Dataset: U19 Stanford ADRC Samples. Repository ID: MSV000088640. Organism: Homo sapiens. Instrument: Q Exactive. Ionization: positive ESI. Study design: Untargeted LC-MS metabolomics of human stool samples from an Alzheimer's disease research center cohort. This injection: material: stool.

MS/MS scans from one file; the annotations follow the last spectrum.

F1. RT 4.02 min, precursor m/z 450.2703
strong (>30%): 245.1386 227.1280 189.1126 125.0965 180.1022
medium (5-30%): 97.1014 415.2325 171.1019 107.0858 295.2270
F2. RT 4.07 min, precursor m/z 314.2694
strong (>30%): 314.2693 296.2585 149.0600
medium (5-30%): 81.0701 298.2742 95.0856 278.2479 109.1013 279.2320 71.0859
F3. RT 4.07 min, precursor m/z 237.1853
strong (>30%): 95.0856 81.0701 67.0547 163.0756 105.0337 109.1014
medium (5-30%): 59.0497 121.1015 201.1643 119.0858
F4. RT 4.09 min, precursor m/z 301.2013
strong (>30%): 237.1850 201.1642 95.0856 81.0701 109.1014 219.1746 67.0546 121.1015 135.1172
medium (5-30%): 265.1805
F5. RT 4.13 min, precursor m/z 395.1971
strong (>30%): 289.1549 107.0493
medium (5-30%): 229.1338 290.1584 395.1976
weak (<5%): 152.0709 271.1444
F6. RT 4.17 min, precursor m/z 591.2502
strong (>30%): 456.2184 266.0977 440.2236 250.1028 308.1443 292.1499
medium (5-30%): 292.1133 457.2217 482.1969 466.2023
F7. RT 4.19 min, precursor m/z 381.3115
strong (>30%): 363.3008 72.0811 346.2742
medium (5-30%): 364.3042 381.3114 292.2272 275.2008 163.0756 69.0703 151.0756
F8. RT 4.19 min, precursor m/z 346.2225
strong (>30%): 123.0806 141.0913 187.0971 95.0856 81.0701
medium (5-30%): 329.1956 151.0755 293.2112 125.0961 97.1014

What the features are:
F1 (450.2703): Composition C21H40NO9+; not identified further.
Peaks:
  415.2325 C21H35O8+
  295.2270 C18H31O3+
  245.1386 C12H21O5+
  227.1280 C12H19O4+
  189.1126 C9H17O4+
  180.1022 C10H14NO2+
  171.1019 C9H15O3+
  125.0965 C8H13O+
  107.0858 C8H11+
  97.1014 C7H13+
F2 (314.2694): Composition C18H36NO3+; not identified further.
Peaks:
  314.2693 C18H36NO3+ (precursor)
  296.2585 C18H34NO2+
  279.2320 C18H31O2+
  278.2479 C18H32NO+
  109.1013 C8H13+
  95.0856 C7H11+
  81.0701 C6H9+
  71.0859 C5H11+
F3 (237.1853): Formula only (level 4): ion C15H25O2+; adduct uncertain. May be an in-source fragment of F4.
Peaks:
  201.1643 C15H21+
  121.1015 C9H13+
  119.0858 C9H11+
  109.1014 C8H13+
  105.0337 C7H5O+
  95.0856 C7H11+
  81.0701 C6H9+
  67.0547 C5H7+
  59.0497 C3H7O+
F4 (301.2013): C16H29O5+; most likely C16H28O5 as [M+H]+. No structure assigned.
Peaks:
  265.1805 C16H25O3+
  237.1850 C15H25O2+
  219.1746 C15H23O+
  201.1642 C15H21+
  135.1172 C10H15+
  121.1015 C9H13+
  109.1014 C8H13+
  95.0856 C7H11+
  81.0701 C6H9+
  67.0546 C5H7+
Candidates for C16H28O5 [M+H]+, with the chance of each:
  O=C(O)CCCCCCCC(=O)CCCCCCC(=O)O (in silico), p=11%
  not listed, p=89%
F5 (395.1971): C23H27N2O4+; most likely C23H26N2O4 as [M+H]+. No structure assigned.
Peaks:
  395.1976 C23H27N2O4+ (precursor)
  289.1549 C16H21N2O3+
  271.1444 C16H19N2O2+
  229.1338 C14H17N2O+
  152.0709 C8H10NO2+
  107.0493 C7H7O+
F6 (591.2502): C33H36FN2O7+; most likely C33H35FN2O7 as [M+H]+. No structure assigned.
Peaks:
  292.1499 C20H19FN+
  250.1028 C17H13FN+
F7 (381.3115): C22H41N2O3+; most likely C22H40N2O3 as [M+H]+. No structure assigned.
Peaks:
  381.3114 C22H41N2O3+ (precursor)
  363.3008 C22H39N2O2+
  346.2742 C22H36NO2+
  292.2272 C18H30NO2+
  163.0756 C10H11O2+
  151.0756 C9H11O2+
  72.0811 C4H10N+
  69.0703 C5H9+
F8 (346.2225): Composition C17H32NO6+; not identified further.
Peaks:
  329.1956 C17H29O6+
  187.0971 C9H15O4+
  151.0755 C9H11O2+
  141.0913 C8H13O2+
  125.0961 C8H13O+
  123.0806 C8H11O+
  97.1014 C7H13+
  95.0856 C7H11+
  81.0701 C6H9+
